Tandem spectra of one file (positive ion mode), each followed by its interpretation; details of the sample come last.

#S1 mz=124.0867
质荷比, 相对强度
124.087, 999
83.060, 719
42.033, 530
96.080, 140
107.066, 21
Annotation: Ion formula C6H10N3+; adduct and structure open. Likely class: Organonitrogen compounds. tR 827 s.
Peak formulas, by exact mass: 124.087 precursor; 83.060 C4H7N2+ (loss of C2H3N); 42.033 C2H4N+ (loss of C4H6N2)

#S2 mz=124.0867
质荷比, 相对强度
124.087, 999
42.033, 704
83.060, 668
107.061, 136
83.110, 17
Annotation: Ion formula C6H10N3+; adduct and structure open. tR 824 s.
Peak formulas, by exact mass: 124.087 precursor; 107.061 C6H7N2+ (loss of NH3); 83.060 C4H7N2+ (loss of C2H3N); 42.033 C2H4N+ (loss of C4H6N2)

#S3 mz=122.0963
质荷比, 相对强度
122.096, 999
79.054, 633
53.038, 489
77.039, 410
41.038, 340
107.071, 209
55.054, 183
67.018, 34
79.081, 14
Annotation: Ion formula C8H12N+; adduct and structure open. Likely class: Pyridines and derivatives. tR 821 s.
Peak formulas, by exact mass: 122.096 precursor; 79.054 C6H7+ (loss of C2H5N); 77.039 C6H5+ (loss of C2H7N); 55.054 C4H7+ (loss of C4H5N); 53.038 C4H5+ (loss of C4H7N); 41.038 C3H5+ (loss of C5H7N)

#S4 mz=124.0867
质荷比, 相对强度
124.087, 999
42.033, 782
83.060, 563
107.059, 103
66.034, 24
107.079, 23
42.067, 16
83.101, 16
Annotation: Ion formula C6H10N3+; adduct and structure open. tR 817 s.
Peak formulas, by exact mass: 124.087 precursor; 83.060 C4H7N2+ (loss of C2H3N); 42.033 C2H4N+ (loss of C4H6N2)

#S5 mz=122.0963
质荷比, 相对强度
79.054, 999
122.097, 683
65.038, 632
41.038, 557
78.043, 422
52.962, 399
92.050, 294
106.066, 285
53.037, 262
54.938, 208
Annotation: Likely formula C8H11N ([M+H]+, ion C8H12N+). Likely class: Pyridines and derivatives. tR 829 s.
Peak formulas, by exact mass: 122.097 precursor; 106.066 C7H8N+ (loss of CH4); 92.050 C6H6N+ (loss of C2H6); 79.054 C6H7+ (loss of C2H5N); 65.038 C5H5+ (loss of C3H7N); 41.038 C3H5+ (loss of C5H7N)
Structure candidates for C8H11N [M+H]+, most likely first: 2,4,6-Trimethylpyridine, Cc1cc(C)nc(C)c1 0.44; 5-Ethyl-2-methylpyridine, CCc1ccc(C)nc1 0.14; N,N-Dimethylaniline, CN(C)c1ccccc1 0.09; something else 0.33

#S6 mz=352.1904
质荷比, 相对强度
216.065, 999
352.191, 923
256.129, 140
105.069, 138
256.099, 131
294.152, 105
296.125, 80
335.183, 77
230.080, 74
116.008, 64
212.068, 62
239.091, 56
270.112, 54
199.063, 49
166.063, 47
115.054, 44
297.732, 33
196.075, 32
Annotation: Ion formula C22H26NO3+; adduct and structure open. tR 814 s.
Peak formulas, by exact mass: 352.191 precursor; 270.112 C16H16NO3+ (loss of C6H10); 230.080 C13H12NO3+ (loss of C9H14); 216.065 C12H10NO3+ (loss of C10H16); 115.054 C9H7+; 105.069 C8H9+

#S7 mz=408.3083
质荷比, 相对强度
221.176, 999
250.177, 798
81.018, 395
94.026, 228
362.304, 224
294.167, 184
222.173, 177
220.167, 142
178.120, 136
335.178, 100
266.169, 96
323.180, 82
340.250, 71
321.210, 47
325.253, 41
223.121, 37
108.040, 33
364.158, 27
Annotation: Unknown. tR 805 s.

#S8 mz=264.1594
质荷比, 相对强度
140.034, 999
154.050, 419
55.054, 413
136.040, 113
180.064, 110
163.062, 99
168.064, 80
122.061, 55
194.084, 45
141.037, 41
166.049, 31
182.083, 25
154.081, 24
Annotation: Likely formula C15H21NO3 ([M+H]+, ion C15H22NO3+). tR 829 s.
Peak formulas, by exact mass: 154.050 C7H8NO3+ (loss of C8H14); 140.034 C6H6NO3+ (loss of C9H16); 136.040 C7H6NO2+ (loss of C8H16O); 122.061 C7H8NO+ (loss of C8H14O2); 55.054 C4H7+
Structure candidates for C15H21NO3 [M+H]+, most likely first: Pyridoxatin, C=CC1CC(C)CC(C)C1c1c(O)ccn(O)c1=O 0.38; CC1CCC2C(C1)c1c(ccn(O)c1=O)OC2(C)C 0.11; C=C(C)C1CCC(C)CC1c1c(O)ccn(O)c1=O 0.07; CC1CC(C)C2c3c(ccn(O)c3=O)OC(C)C2C1 (in silico) 0.05; something else 0.39

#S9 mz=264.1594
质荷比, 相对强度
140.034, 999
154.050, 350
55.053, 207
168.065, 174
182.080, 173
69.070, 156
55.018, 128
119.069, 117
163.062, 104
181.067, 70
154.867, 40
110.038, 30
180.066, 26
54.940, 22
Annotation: Likely formula C15H21NO3 ([M+H]+, ion C15H22NO3+). tR 814 s.
Peak formulas, by exact mass: 182.080 C9H12NO3+ (loss of C6H10); 168.065 C8H10NO3+ (loss of C7H12); 163.062 C9H9NO2+•; 154.050 C7H8NO3+ (loss of C8H14); 140.034 C6H6NO3+ (loss of C9H16); 69.070 C5H9+ (loss of C10H13NO3); 55.053 C4H7+; 55.018 C3H3O+
Structure candidates for C15H21NO3 [M+H]+, most likely first: Pyridoxatin, C=CC1CC(C)CC(C)C1c1c(O)ccn(O)c1=O 0.38; CC1CCC2C(C1)c1c(ccn(O)c1=O)OC2(C)C 0.11; C=C(C)C1CCC(C)CC1c1c(O)ccn(O)c1=O 0.07; CC1CC(C)C2c3c(ccn(O)c3=O)OC(C)C2C1 (in silico) 0.05; something else 0.39

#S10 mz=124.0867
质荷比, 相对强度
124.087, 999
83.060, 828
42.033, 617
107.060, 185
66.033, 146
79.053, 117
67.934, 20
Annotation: Ion formula C6H10N3+; adduct and structure open. tR 822 s.
Peak formulas, by exact mass: 124.087 precursor; 107.060 C6H7N2+ (loss of NH3); 83.060 C4H7N2+ (loss of C2H3N); 66.033 C4H4N+ (loss of C2H6N2); 42.033 C2H4N+ (loss of C4H6N2)

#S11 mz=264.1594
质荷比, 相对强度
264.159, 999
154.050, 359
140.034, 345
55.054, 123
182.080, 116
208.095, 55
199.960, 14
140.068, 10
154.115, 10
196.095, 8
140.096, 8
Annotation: Likely formula C15H21NO3 ([M+H]+, ion C15H22NO3+). tR 828 s.
Peak formulas, by exact mass: 264.159 precursor; 208.095 C11H14NO3+ (loss of C4H8); 182.080 C9H12NO3+ (loss of C6H10); 154.050 C7H8NO3+ (loss of C8H14); 140.034 C6H6NO3+ (loss of C9H16); 55.054 C4H7+
Structure candidates for C15H21NO3 [M+H]+, most likely first: Pyridoxatin, C=CC1CC(C)CC(C)C1c1c(O)ccn(O)c1=O 0.38; CC1CCC2C(C1)c1c(ccn(O)c1=O)OC2(C)C 0.11; C=C(C)C1CCC(C)CC1c1c(O)ccn(O)c1=O 0.07; CC1CC(C)C2c3c(ccn(O)c3=O)OC(C)C2C1 (in silico) 0.05; something else 0.39

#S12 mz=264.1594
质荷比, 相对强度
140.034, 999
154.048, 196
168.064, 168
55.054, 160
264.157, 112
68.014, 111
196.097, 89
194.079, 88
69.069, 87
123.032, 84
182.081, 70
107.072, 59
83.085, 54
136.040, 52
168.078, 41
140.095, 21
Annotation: Likely formula C15H21NO3 ([M+H]+, ion C15H22NO3+). tR 811 s.
Peak formulas, by exact mass: 264.157 precursor; 196.097 C10H14NO3+ (loss of C5H8); 182.081 C9H12NO3+ (loss of C6H10); 168.064 C8H10NO3+ (loss of C7H12); 140.034 C6H6NO3+ (loss of C9H16); 136.040 C7H6NO2+ (loss of C8H16O); 83.085 C6H11+ (loss of C9H11NO3); 69.069 C5H9+ (loss of C10H13NO3); 55.054 C4H7+
Structure candidates for C15H21NO3 [M+H]+, most likely first: Pyridoxatin, C=CC1CC(C)CC(C)C1c1c(O)ccn(O)c1=O 0.38; CC1CCC2C(C1)c1c(ccn(O)c1=O)OC2(C)C 0.11; C=C(C)C1CCC(C)CC1c1c(O)ccn(O)c1=O 0.07; CC1CC(C)C2c3c(ccn(O)c3=O)OC(C)C2C1 (in silico) 0.05; something else 0.39

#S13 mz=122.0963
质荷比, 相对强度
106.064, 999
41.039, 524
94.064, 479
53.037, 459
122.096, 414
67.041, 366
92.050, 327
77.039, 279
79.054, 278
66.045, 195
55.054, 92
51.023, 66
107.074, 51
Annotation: Ion formula C8H12N+; adduct and structure open. Likely class: Pyridines and derivatives. tR 833 s.
Peak formulas, by exact mass: 122.096 precursor; 106.064 C7H8N+ (loss of CH4); 94.064 C6H8N+ (loss of C2H4); 92.050 C6H6N+ (loss of C2H6); 79.054 C6H7+ (loss of C2H5N); 77.039 C6H5+ (loss of C2H7N); 55.054 C4H7+ (loss of C4H5N); 51.023 C4H3+ (loss of C4H9N); 41.039 C3H5+ (loss of C5H7N)

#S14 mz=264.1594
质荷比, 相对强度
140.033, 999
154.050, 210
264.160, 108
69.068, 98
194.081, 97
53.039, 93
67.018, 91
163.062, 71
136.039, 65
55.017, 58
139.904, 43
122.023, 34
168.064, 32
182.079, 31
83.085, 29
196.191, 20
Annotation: Likely formula C15H21NO3 ([M+H]+, ion C15H22NO3+). tR 806 s.
Peak formulas, by exact mass: 264.160 precursor; 194.081 C10H12NO3+ (loss of C5H10); 154.050 C7H8NO3+ (loss of C8H14); 140.033 C6H6NO3+ (loss of C9H16); 136.039 C7H6NO2+ (loss of C8H16O); 67.018 C4H3O+ (loss of C11H19NO2); 55.017 C3H3O+; 53.039 C4H5+
Structure candidates for C15H21NO3 [M+H]+, most likely first: Pyridoxatin, C=CC1CC(C)CC(C)C1c1c(O)ccn(O)c1=O 0.38; CC1CCC2C(C1)c1c(ccn(O)c1=O)OC2(C)C 0.11; C=C(C)C1CCC(C)CC1c1c(O)ccn(O)c1=O 0.07; CC1CC(C)C2c3c(ccn(O)c3=O)OC(C)C2C1 (in silico) 0.05; something else 0.39

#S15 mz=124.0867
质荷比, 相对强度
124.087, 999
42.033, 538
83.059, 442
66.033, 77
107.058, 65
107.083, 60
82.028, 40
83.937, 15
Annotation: Ion formula C6H10N3+; adduct and structure open. tR 831 s.
Peak formulas, by exact mass: 124.087 precursor; 83.059 C4H7N2+ (loss of C2H3N); 66.033 C4H4N+ (loss of C2H6N2); 42.033 C2H4N+ (loss of C4H6N2)

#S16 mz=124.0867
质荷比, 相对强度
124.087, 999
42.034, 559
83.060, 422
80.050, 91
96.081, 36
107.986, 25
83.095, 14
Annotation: Ion formula C6H10N3+; adduct and structure open. tR 809 s.
Peak formulas, by exact mass: 124.087 precursor; 83.060 C4H7N2+ (loss of C2H3N); 80.050 C5H6N+ (loss of CH4N2); 42.034 C2H4N+ (loss of C4H6N2)

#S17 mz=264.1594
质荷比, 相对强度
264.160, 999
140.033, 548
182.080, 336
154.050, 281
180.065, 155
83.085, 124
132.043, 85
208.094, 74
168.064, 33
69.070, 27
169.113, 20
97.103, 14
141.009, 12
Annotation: Likely formula C15H21NO3 ([M+H]+, ion C15H22NO3+). tR 817 s.
Peak formulas, by exact mass: 264.160 precursor; 180.065 C9H10NO3+ (loss of C6H12); 154.050 C7H8NO3+ (loss of C8H14); 140.033 C6H6NO3+ (loss of C9H16); 132.043 C8H6NO+ (loss of C7H16O2); 83.085 C6H11+ (loss of C9H11NO3); 69.070 C5H9+ (loss of C10H13NO3)
Structure candidates for C15H21NO3 [M+H]+, most likely first: Pyridoxatin, C=CC1CC(C)CC(C)C1c1c(O)ccn(O)c1=O 0.38; CC1CCC2C(C1)c1c(ccn(O)c1=O)OC2(C)C 0.11; C=C(C)C1CCC(C)CC1c1c(O)ccn(O)c1=O 0.07; CC1CC(C)C2c3c(ccn(O)c3=O)OC(C)C2C1 (in silico) 0.05; something else 0.39

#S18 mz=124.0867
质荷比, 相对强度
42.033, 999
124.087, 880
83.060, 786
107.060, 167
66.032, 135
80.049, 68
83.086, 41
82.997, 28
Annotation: Ion formula C6H10N3+; adduct and structure open. tR 820 s.
Peak formulas, by exact mass: 124.087 precursor; 107.060 C6H7N2+ (loss of NH3); 83.060 C4H7N2+ (loss of C2H3N); 80.049 C5H6N+ (loss of CH4N2); 42.033 C2H4N+ (loss of C4H6N2)

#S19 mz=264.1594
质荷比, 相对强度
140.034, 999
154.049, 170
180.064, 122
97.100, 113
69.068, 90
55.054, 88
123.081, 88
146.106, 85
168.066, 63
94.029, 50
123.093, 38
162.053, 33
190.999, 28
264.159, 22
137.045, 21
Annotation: Likely formula C15H21NO3 ([M+H]+, ion C15H22NO3+). tR 802 s.
Peak formulas, by exact mass: 264.159 precursor; 168.066 C8H10NO3+ (loss of C7H12); 154.049 C7H8NO3+ (loss of C8H14); 140.034 C6H6NO3+ (loss of C9H16); 123.081 C8H11O+ (loss of C7H11NO2); 97.100 C7H13+ (loss of C8H9NO3); 94.029 C5H4NO+ (loss of C10H18O2); 55.054 C4H7+
Structure candidates for C15H21NO3 [M+H]+, most likely first: Pyridoxatin, C=CC1CC(C)CC(C)C1c1c(O)ccn(O)c1=O 0.38; CC1CCC2C(C1)c1c(ccn(O)c1=O)OC2(C)C 0.11; C=C(C)C1CCC(C)CC1c1c(O)ccn(O)c1=O 0.07; CC1CC(C)C2c3c(ccn(O)c3=O)OC(C)C2C1 (in silico) 0.05; something else 0.39

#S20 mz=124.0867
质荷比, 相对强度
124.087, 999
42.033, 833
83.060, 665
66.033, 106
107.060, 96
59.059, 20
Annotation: Ion formula C6H10N3+; adduct and structure open. tR 813 s.
Peak formulas, by exact mass: 124.087 precursor; 107.060 C6H7N2+ (loss of NH3); 83.060 C4H7N2+ (loss of C2H3N); 66.033 C4H4N+ (loss of C2H6N2); 42.033 C2H4N+ (loss of C4H6N2)

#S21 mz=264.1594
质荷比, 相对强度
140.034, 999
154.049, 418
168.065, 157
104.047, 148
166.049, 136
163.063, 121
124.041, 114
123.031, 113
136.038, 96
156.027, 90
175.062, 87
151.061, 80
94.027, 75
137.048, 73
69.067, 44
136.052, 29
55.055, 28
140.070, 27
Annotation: Likely formula C15H21NO3 ([M+H]+, ion C15H22NO3+). tR 821 s.
Peak formulas, by exact mass: 168.065 C8H10NO3+ (loss of C7H12); 166.049 C8H8NO3+ (loss of C7H14); 163.063 C9H9NO2+•; 154.049 C7H8NO3+ (loss of C8H14); 140.034 C6H6NO3+ (loss of C9H16); 123.031 C6H5NO2+•
Structure candidates for C15H21NO3 [M+H]+, most likely first: Pyridoxatin, C=CC1CC(C)CC(C)C1c1c(O)ccn(O)c1=O 0.27; CC1CCC2C(C1)c1c(ccn(O)c1=O)OC2(C)C 0.09; C=C(C)C1CCC(C)CC1c1c(O)ccn(O)c1=O 0.05; something else 0.59

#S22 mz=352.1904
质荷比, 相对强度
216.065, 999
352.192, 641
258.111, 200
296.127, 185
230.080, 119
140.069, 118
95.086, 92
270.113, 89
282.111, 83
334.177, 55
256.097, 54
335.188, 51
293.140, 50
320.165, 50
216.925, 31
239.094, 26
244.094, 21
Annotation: Unknown. tR 825 s.

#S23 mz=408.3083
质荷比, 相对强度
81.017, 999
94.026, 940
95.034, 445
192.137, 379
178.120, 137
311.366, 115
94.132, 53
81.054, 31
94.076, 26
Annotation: No annotation. tR 801 s.

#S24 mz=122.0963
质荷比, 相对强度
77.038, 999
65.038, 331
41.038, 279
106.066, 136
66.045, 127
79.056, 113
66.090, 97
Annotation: Likely formula C8H11N ([M+H]+, ion C8H12N+). Likely class: Pyridines and derivatives. tR 821 s.
Peak formulas, by exact mass: 106.066 C7H8N+ (loss of CH4); 77.038 C6H5+ (loss of C2H7N); 65.038 C5H5+ (loss of C3H7N); 41.038 C3H5+ (loss of C5H7N)
Structure candidates for C8H11N [M+H]+, most likely first: 2,4,6-Trimethylpyridine, Cc1cc(C)nc(C)c1 0.18; 2,3,6-trimethylpyridine, Cc1ccc(C)c(C)n1 0.06; something else 0.76

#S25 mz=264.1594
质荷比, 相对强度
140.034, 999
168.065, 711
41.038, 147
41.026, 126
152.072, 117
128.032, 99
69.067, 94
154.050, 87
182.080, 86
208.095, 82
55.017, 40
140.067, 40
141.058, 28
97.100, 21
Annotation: Likely formula C15H21NO3 ([M+H]+, ion C15H22NO3+). tR 825 s.
Peak formulas, by exact mass: 168.065 C8H10NO3+ (loss of C7H12); 154.050 C7H8NO3+ (loss of C8H14); 140.034 C6H6NO3+ (loss of C9H16); 55.017 C3H3O+; 41.038 C3H5+
Structure candidates for C15H21NO3 [M+H]+, most likely first: Pyridoxatin, C=CC1CC(C)CC(C)C1c1c(O)ccn(O)c1=O 0.28; CC1CCC2C(C1)c1c(ccn(O)c1=O)OC2(C)C 0.09; C=C(C)C1CCC(C)CC1c1c(O)ccn(O)c1=O 0.05; something else 0.58

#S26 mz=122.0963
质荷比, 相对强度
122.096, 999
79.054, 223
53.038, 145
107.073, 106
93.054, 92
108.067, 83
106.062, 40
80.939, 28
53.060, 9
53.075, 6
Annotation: Ion formula C8H12N+; adduct and structure open. Likely class: Pyridines and derivatives. tR 818 s.
Peak formulas, by exact mass: 122.096 precursor; 107.073 C7H9N+•; 79.054 C6H7+ (loss of C2H5N); 53.038 C4H5+ (loss of C4H7N)

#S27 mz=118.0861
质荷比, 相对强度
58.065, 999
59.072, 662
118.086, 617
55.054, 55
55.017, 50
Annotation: Ion formula C5H12NO2+; adduct and structure open. Likely class: Carboxylic acids and derivatives. tR 833 s.
Peak formulas, by exact mass: 118.086 precursor; 58.065 C3H8N+ (loss of C2H4O2); 55.054 C4H7+ (loss of CH5NO2); 55.017 C3H3O+ (loss of C2H9NO)

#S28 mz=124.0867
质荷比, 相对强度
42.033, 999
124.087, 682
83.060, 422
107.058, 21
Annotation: Ion formula C6H10N3+; adduct and structure open. tR 833 s.
Peak formulas, by exact mass: 124.087 precursor; 83.060 C4H7N2+ (loss of C2H3N); 42.033 C2H4N+ (loss of C4H6N2)

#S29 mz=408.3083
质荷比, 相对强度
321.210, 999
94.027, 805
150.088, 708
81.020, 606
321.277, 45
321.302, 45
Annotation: Not annotated. tR 804 s.

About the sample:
Organism or sample type: Aspergillus section Flavi
Acquired on: Agilent Quadrupole Time-of-Flight LC/MS
This injection: time: 7 days; medium: Czapek yeast agar (CYA); material: agar culture plugs; extract: isopropanol:ethyl acetate (1:3) with 1% formic acid
Title: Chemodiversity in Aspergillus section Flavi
